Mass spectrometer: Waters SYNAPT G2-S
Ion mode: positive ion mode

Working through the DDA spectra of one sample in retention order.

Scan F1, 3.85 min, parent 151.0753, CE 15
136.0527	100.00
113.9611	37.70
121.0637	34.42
The ion is C9H11O2+.
Structure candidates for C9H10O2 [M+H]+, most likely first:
- 3-ethyl-4-methoxy-7-oxabicyclo[4.1.0]hepta-1(6),2,4-triene, CCc1cc2c(cc1OC)O2, p=0.07
- 7,7-dimethoxybicyclo[2.2.1]hepta-1,3,5-triene, COC1(OC)C2=CC=C1C=C2, p=0.03
- something else, p=0.90
Assigned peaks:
- m/z 121.0637 C8H9O+ loss of CH2O

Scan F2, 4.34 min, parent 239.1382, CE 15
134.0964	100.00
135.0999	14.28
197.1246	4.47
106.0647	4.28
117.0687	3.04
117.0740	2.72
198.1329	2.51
Ion C12H19N2O3+, likely [M+H]+ of C12H18N2O3; structure open. Likely class: Carboxylic acids and derivatives.
Structure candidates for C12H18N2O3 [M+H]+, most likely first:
- CC(=O)NC(CCCCn1cccc1)C(=O)O (in silico), p=0.21
- something else, p=0.79
Assigned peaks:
- m/z 134.0964 C9H12N+
- m/z 106.0647 C7H8N+

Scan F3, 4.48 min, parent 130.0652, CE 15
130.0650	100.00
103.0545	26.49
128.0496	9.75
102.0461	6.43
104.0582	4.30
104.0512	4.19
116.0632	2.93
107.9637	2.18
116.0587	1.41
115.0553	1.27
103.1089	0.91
The ion is C9H8N+.
Assigned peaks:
- m/z 130.0650 C9H8N+ precursor
- m/z 103.0545 C8H7+ loss of HCN

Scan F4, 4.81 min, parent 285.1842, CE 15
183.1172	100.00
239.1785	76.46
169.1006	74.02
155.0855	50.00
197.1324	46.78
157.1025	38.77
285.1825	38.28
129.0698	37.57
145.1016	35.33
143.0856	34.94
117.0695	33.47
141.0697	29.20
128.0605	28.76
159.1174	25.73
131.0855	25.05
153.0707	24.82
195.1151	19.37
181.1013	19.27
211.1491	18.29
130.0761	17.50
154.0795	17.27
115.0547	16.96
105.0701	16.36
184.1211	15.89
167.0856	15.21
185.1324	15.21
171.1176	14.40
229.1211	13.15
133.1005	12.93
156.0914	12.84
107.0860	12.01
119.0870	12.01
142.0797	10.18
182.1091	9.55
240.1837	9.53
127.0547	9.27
The ion is C19H25O2+.
Assigned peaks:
- m/z 285.1825 C19H25O2+ precursor
- m/z 239.1785 C18H23+ loss of CH2O2
- m/z 229.1211 C15H17O2+ loss of C4H8
- m/z 211.1491 C16H19+ loss of C3H6O2
- m/z 197.1324 C15H17+ loss of C4H8O2
- m/z 185.1324 C14H17+
- m/z 183.1172 C14H15+
- m/z 181.1013 C14H13+
- m/z 171.1176 C13H15+
- m/z 169.1006 C13H13+
- m/z 167.0856 C13H11+
- m/z 159.1174 C12H15+
- m/z 157.1025 C12H13+
- m/z 155.0855 C12H11+
- m/z 153.0707 C12H9+
- m/z 145.1016 C11H13+
- m/z 143.0856 C11H11+
- m/z 141.0697 C11H9+
- m/z 133.1005 C10H13+
- m/z 131.0855 C10H11+
- m/z 129.0698 C10H9+
- m/z 127.0547 C10H7+
- m/z 119.0870 C9H11+
- m/z 117.0695 C9H9+
- m/z 115.0547 C9H7+
- m/z 107.0860 C8H11+
- m/z 105.0701 C8H9+

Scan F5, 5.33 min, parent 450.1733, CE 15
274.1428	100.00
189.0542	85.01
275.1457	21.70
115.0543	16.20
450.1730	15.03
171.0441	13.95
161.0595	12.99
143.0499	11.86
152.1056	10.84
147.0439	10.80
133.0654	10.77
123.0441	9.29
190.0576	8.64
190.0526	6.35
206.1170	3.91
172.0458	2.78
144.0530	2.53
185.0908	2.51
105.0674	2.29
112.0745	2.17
Ion C22H28NO9+, likely [M+H]+ of C22H27NO9; structure open. Likely class: Organooxygen compounds.
Structure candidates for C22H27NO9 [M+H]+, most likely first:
- O=C(O)C1OC(Oc2cc(C=CC=CC(=O)N3CCCCC3)ccc2O)C(O)C(O)C1O, p=0.17
- O=C(O)C1OC(Oc2ccc(C=CC=CC(=O)N3CCCCC3)cc2O)C(O)C(O)C1O (in silico), p=0.06
- something else, p=0.77
Assigned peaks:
- m/z 450.1730 C22H28NO9+ precursor
- m/z 274.1428 C16H20NO3+
- m/z 189.0542 C11H9O3+
- m/z 171.0441 C11H7O2+
- m/z 161.0595 C10H9O2+
- m/z 147.0439 C9H7O2+
- m/z 143.0499 C10H7O+
- m/z 133.0654 C9H9O+
- m/z 123.0441 C7H7O2+
- m/z 115.0543 C9H7+

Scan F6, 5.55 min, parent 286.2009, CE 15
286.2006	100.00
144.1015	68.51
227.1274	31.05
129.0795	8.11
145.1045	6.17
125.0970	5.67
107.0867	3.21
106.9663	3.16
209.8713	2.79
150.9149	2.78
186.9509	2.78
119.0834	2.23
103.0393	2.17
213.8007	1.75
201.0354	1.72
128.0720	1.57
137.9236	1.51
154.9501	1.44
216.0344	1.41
The ion is C15H28NO4+. Likely class: Fatty Acyls.
Assigned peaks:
- m/z 286.2006 C15H28NO4+ precursor
- m/z 227.1274 C12H19O4+ loss of C3H9N
- m/z 144.1015 C7H14NO2+
- m/z 125.0970 C8H13O+
- m/z 107.0867 C8H11+

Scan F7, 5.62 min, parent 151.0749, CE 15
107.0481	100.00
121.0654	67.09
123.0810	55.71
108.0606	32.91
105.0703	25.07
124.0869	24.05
Ion C9H11O2+, likely [M+H]+ of C9H10O2; structure open.
Structure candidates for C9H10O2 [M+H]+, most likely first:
- 3,5-Dimethyl-4-hydroxybenzaldehyde, Cc1cc(C=O)cc(C)c1O, p=0.23
- 4-hydroxy-2,6-dimethylbenzaldehyde, Cc1cc(O)cc(C)c1C=O, p=0.04
- something else, p=0.73
Assigned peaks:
- m/z 123.0810 C8H11O+ loss of CO
- m/z 121.0654 C8H9O+ loss of CH2O
- m/z 107.0481 C7H7O+ loss of C2H4O
- m/z 105.0703 C8H9+ loss of CH2O2

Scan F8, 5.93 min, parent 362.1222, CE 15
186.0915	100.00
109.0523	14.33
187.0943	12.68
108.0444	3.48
Ion C18H20NO7+, likely [M+H]+ of C18H19NO7; structure open. Likely class: Organooxygen compounds.
Structure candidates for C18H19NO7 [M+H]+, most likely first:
- O=C(O)C1OC(Oc2ccc(Nc3ccccc3)cc2)C(O)C(O)C1O (in silico), p=0.19
- something else, p=0.81
Assigned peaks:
- m/z 186.0915 C12H12NO+
